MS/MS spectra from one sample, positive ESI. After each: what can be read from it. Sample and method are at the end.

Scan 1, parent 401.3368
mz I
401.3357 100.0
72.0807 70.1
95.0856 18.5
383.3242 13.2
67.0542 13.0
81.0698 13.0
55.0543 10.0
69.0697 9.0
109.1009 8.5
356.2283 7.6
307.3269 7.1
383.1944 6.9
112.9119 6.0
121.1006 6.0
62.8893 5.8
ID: Ion C22H45N2O4+, likely [M+H]+ of C22H44N2O4; structure open. (p = 0.83). RT = 5.3 min.
Peak assignments: 401.3357 = precursor | 121.1006 = C9H13+ | 109.1009 = C8H13+ | 95.0856 = C7H11+ | 81.0698 = C6H9+ | 72.0807 = C4H10N+ | 69.0697 = C5H9+ | 67.0542 = C5H7+ | 55.0543 = C4H7+

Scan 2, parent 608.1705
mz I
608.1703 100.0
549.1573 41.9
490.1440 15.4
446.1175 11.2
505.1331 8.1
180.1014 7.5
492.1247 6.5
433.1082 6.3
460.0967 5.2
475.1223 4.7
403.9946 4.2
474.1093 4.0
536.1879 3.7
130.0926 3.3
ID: No confident match or formula. RT = 5.1 min

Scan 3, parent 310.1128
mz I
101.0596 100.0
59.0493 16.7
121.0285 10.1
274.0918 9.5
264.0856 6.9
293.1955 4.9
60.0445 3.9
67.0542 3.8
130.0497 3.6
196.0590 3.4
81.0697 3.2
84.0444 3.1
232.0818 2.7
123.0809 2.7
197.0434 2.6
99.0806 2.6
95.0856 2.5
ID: The ion is C11H20NO9+. Class: Organooxygen compounds. (p = 1.00). RT = 5.3 min.
Peak assignments: 274.0918 = C11H16NO7+ | 121.0285 = C7H5O2+ | 101.0596 = C5H9O2+ | 59.0493 = C3H7O+

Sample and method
Organism or sample type: Mus musculus
Acquired on: Q Exactive
Study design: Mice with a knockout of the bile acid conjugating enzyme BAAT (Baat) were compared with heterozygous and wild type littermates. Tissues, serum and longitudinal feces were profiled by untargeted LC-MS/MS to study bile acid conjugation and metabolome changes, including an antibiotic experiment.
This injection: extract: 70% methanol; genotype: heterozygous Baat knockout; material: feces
Study: BAAT knockout mouse metabolome
MassIVE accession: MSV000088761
